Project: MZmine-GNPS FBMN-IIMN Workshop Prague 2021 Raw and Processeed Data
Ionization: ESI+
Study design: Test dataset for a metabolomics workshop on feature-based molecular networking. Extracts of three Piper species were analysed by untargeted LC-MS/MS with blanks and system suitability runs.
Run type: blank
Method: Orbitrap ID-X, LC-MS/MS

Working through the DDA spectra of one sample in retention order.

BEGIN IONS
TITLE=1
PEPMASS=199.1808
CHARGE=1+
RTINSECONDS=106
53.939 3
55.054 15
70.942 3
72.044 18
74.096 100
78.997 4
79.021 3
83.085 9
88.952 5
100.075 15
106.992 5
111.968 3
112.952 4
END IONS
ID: Assigned ions: 74.096 C4H12N+, 72.044 C3H6NO+. C11H23N2O+; most likely C11H22N2O as [M+H]+. No structure assigned. Likely class: Organic carbonic acids and derivatives.
Chance of each structure for C11H22N2O [M+H]+: 0.20 3-cyclohexyl-1,1-diethylurea, CCN(CC)C(=O)NC1CCCCC1 | 0.80 not listed

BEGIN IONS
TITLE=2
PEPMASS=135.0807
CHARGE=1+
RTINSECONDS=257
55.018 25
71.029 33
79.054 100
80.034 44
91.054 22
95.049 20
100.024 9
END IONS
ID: Composition C9H11O+; not identified further.

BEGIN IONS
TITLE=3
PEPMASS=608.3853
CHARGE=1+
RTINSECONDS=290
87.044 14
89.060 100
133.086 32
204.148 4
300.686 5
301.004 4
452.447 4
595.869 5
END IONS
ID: C26H54O14, seen as [M+NH4]+; assigned to HO-PEG13-OH, OCCOCCOCCOCCOCCOCCOCCOCCOCCOCCOCCOCCOCCO.
Chance of each structure for C26H54O14 [M+NH4]+: 0.95 HO-PEG13-OH, OCCOCCOCCOCCOCCOCCOCCOCCOCCOCCOCCOCCOCCO | 0.05 not listed

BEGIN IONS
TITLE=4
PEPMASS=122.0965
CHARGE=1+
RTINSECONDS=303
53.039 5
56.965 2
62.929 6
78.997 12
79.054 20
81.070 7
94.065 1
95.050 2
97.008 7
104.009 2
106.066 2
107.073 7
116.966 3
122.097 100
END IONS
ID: Main product ions: 106.066 C7H8N+, 94.065 C6H8N+, 81.070 C6H9+, 79.054 C6H7+, 53.039 C4H5+. Composition C8H12N+; not identified further. Likely class: Pyridines and derivatives.

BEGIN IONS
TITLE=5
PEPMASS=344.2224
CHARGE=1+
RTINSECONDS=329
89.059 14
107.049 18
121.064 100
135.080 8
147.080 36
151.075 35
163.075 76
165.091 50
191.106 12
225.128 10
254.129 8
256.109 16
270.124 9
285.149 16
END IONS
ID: Ion formula probably C21H30NO3+.

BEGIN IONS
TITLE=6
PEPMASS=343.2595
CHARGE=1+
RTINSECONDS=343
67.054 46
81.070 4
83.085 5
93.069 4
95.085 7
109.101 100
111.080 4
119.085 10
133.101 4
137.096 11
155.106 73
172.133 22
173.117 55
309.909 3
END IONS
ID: Ion formula probably C18H35N2O4+.
Chance of each structure for C9H17NO2 [2M+H]+: 0.30 9-oxononanamide, NC(=O)CCCCCCCC=O | 0.70 not listed

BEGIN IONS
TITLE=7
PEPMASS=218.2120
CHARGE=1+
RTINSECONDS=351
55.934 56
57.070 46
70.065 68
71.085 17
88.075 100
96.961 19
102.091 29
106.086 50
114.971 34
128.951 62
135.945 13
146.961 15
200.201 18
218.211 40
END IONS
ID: Main product ions: 106.086 C4H12NO2+, 88.075 C4H10NO+, 70.065 C4H8N+, 57.070 C4H9+. Composition C12H28NO2+; not identified further.
Chance of each structure: 0.34 2-[2-hydroxyethyl(octyl)amino]ethanol, CCCCCCCCN(CCO)CCO as [M+H]+ | 0.25 Dodecanoic acid, CCCCCCCCCCCC(=O)O as [M+NH4]+ | 0.41 not listed

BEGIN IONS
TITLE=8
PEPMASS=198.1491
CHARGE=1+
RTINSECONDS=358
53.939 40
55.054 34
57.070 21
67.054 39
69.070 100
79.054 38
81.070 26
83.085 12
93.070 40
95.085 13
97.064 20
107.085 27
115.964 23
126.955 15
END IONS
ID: Composition C11H20NO2+; not identified further.

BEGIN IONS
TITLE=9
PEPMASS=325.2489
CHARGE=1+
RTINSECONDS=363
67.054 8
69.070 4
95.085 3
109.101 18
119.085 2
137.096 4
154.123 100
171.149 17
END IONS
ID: Assigned ions: 154.123 C9H16NO+, 109.101 C8H13+. C18H33N2O3+; most likely C18H32N2O3 as [M+H]+. No structure assigned.

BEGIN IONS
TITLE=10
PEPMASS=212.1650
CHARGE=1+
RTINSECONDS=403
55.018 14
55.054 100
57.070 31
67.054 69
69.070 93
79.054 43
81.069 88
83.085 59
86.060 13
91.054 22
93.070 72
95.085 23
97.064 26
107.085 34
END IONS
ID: Assigned ions: 93.070 C7H9+, 81.069 C6H9+, 69.070 C5H9+, 55.054 C4H7+. Composition C12H22NO2+; not identified further.
Chance of each structure: 0.06 12-amino-12-oxododecanoic acid, NC(=O)CCCCCCCCCCC(=O)O as [M+H-H2O]+ (in silico) | 0.06 azacyclotridecane-2,13-dione, O=C1CCCCCCCCCCC(=O)N1 as [M+H]+ | 0.88 not listed

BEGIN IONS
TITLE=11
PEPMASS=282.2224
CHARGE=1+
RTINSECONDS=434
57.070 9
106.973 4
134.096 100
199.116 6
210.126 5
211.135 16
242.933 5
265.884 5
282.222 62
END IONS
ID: C20H28N+; most likely C20H27N as [M+H]+. No structure assigned. Likely class: Benzene and substituted derivatives.
Chance of each structure for C20H27N [M+H]+: 0.34 N-phenyl-4-(2,4,4-trimethylpentan-2-yl)aniline, CC(C)(C)CC(C)(C)c1ccc(Nc2ccccc2)cc1 | 0.10 DBDPA, CC(C)(C)c1ccc(Nc2ccc(C(C)(C)C)cc2)cc1 | 0.06 4-(2-methylheptan-2-yl)-N-phenylaniline, CCCCCC(C)(C)c1ccc(Nc2ccccc2)cc1 | 0.50 not listed

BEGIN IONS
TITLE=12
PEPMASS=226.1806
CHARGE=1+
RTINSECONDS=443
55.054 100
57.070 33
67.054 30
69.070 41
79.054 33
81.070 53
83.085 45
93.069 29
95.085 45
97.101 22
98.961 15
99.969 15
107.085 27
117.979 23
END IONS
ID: Composition C13H24NO2+; not identified further.

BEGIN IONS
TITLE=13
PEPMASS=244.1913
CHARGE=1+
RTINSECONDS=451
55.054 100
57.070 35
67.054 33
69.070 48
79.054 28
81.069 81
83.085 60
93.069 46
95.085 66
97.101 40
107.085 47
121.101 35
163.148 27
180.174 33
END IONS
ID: C13H26NO3+; most likely C13H25NO3 as [M+H]+. No structure assigned. Likely class: Fatty Acyls.
Chance of each structure for C13H25NO3 [M+H]+: 0.15 13-amino-13-oxotridecanoic acid, NC(=O)CCCCCCCCCCCC(=O)O (in silico) | 0.85 not listed

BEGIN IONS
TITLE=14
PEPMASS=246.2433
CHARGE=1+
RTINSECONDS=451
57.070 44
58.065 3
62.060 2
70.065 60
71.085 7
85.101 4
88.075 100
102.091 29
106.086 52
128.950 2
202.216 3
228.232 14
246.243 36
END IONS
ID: Composition C14H32NO2+; not identified further.

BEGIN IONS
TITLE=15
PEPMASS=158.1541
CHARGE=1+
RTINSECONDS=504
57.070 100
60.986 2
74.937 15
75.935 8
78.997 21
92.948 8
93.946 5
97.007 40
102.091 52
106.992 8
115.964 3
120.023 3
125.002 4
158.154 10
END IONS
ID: C9H20NO+; most likely C9H19NO as [M+H]+. No structure assigned.
Chance of each structure for C9H19NO [M+H]+: 0.38 N,N-dibutylformamide, CCCCN(C=O)CCCC | 0.62 not listed

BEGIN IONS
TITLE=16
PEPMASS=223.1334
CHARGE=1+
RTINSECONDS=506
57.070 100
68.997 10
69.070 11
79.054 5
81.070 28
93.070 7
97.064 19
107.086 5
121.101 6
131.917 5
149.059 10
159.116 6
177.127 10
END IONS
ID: Composition C13H19O3+; not identified further.

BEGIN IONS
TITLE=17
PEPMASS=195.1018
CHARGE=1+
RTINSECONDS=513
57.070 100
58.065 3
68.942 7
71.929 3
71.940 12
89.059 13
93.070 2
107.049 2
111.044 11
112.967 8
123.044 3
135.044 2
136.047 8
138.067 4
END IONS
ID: Peaks explained: 111.044 C6H7O2+, 57.070 C4H9+. C11H15O3+; most likely C11H14O3 as [M+H]+. No structure assigned.

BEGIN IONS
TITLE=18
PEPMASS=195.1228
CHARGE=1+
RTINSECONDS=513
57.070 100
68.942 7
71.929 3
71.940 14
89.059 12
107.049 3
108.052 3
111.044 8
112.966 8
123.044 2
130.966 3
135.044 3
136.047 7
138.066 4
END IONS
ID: Main product ions: 111.044 C6H7O2+, 89.059 C4H9O2+, 57.070 C4H9+. C8H19O5+; most likely C8H18O5 as [M+H]+. No structure assigned.
Chance of each structure for C8H18O5 [M+H]+: 0.09 1-[1-[1-(1-hydroxyethoxy)ethoxy]ethoxy]ethanol, CC(O)OC(C)OC(C)OC(C)O | 0.05 1-butoxyperoxyperoxybutane, CCCCOOOOOCCCC | 0.05 2-methyl-2-[(2-methylpropan-2-yl)oxyperoxyperoxy]propane, CC(C)(C)OOOOOC(C)(C)C | 0.81 not listed

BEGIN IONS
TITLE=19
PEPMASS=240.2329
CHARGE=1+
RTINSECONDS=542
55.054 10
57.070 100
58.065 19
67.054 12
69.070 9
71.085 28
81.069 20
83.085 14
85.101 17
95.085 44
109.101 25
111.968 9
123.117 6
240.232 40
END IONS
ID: Composition C15H30NO+; not identified further.

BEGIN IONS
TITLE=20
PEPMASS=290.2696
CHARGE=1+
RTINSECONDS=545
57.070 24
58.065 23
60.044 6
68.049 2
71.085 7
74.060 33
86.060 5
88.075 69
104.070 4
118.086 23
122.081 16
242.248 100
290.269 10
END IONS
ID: Fragment formulas: 242.248 C15H32NO+, 118.086 C5H12NO2+, 88.075 C4H10NO+, 74.060 C3H8NO+, 58.065 C3H8N+, 57.070 C4H9+. Composition C16H36NO3+; not identified further. Likely class: Organonitrogen compounds.

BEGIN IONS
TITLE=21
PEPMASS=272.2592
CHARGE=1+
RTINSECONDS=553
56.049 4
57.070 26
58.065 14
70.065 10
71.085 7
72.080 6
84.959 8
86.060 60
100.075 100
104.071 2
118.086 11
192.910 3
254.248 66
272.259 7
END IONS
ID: Composition C16H34NO2+; not identified further.

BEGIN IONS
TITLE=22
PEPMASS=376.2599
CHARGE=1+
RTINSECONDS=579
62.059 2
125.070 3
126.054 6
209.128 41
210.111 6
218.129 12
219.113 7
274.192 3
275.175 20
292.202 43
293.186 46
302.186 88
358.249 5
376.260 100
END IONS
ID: Composition C21H34N3O3+; not identified further. Likely class: Benzene and substituted derivatives.

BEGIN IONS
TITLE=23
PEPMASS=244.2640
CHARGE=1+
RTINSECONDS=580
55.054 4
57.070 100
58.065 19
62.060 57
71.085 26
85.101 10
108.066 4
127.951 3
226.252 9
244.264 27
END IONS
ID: Assigned ions: 71.085 C5H11+, 62.060 C2H8NO+, 57.070 C4H9+. C15H34NO+; most likely C15H33NO as [M+H]+. No structure assigned.
Chance of each structure for C15H33NO [M+H]+: 0.15 2-(tridecan-2-ylamino)ethanol, CCCCCCCCCCCC(C)NCCO | 0.85 not listed

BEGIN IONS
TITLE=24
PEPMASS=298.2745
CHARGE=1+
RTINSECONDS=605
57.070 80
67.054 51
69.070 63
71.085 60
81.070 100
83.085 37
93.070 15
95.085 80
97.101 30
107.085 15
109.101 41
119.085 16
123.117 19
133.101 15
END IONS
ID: Composition C18H36NO2+; not identified further.

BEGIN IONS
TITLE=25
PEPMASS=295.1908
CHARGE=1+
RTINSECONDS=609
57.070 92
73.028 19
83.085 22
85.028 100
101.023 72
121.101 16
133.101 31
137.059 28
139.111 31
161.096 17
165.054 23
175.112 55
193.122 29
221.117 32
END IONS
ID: Composition C17H27O4+; not identified further.

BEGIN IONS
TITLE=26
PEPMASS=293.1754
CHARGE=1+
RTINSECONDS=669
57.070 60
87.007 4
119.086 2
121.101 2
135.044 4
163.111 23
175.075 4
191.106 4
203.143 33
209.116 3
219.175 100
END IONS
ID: Fragment formulas: 219.175 C15H23O+, 203.143 C14H19O+, 163.111 C11H15O+, 57.070 C4H9+. C17H25O4+; most likely C17H24O4 as [M+H]+. No structure assigned.
Chance of each structure for C17H24O4 [M+H]+: 0.48 3-(3,5-ditert-butyl-4-hydroxyphenyl)-2-oxopropanoic acid, CC(C)(C)c1cc(CC(=O)C(=O)O)cc(C(C)(C)C)c1O | 0.52 not listed

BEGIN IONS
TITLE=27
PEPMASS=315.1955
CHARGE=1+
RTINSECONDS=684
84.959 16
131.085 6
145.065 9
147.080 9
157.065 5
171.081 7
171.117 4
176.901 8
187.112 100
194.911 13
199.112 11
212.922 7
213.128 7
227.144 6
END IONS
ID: Main product ions: 199.112 C14H15O+, 187.112 C13H15O+. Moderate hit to 1,4a-dimethyl-9-oxo-7-propan-2-yl-3,4,10,10a-tetrahydro-2H-phenanthrene-1-carboxylic acid, CC(C)c1ccc2c(c1)C(=O)CC1C(C)(C(=O)O)CCCC21C; C20H26O3 as [M+H]+. The formula is firmer than the structure.

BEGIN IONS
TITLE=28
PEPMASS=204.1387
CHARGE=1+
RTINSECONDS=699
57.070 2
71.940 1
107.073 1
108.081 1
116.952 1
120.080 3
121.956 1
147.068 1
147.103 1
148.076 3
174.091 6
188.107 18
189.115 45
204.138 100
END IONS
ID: Peaks explained: 188.107 C12H14NO+, 174.091 C11H12NO+. C13H18NO+; most likely C13H17NO as [M+H]+. No structure assigned.

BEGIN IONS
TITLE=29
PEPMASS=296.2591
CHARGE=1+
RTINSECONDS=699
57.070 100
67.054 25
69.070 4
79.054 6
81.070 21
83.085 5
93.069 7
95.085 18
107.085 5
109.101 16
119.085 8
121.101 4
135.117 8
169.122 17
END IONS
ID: Composition C18H34NO2+; not identified further.

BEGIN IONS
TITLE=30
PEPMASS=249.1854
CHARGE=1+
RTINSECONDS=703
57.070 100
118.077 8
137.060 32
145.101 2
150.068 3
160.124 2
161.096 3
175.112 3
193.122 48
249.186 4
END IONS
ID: Composition C16H25O2+; not identified further.

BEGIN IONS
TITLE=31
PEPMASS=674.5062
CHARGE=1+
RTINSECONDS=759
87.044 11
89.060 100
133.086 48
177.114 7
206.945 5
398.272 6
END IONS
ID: C33H72NO12+; most likely C33H68O12 as [M+NH4]+. No structure assigned.
Chance of each structure for C33H68O12 [M+NH4]+: 0.26 CCCCCCCCCCCOCCOCCOCCOCCOCCOCCOCCOCCOCCOCCOCCO | 0.04 CCCCCCCCCC(C)OCCOCCOCCOCCOCCOCCOCCOCCOCCOCCOCCO (in silico) | 0.70 not listed

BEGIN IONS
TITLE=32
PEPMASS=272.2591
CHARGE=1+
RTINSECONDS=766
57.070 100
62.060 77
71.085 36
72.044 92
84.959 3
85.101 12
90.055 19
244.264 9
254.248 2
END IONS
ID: Level 3: NAE 14:0 | C16H33NO2 | [M+H]+.

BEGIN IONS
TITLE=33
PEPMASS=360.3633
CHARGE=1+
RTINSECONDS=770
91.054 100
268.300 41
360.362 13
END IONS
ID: Composition C25H46N+; not identified further. Likely class: Benzene and substituted derivatives.
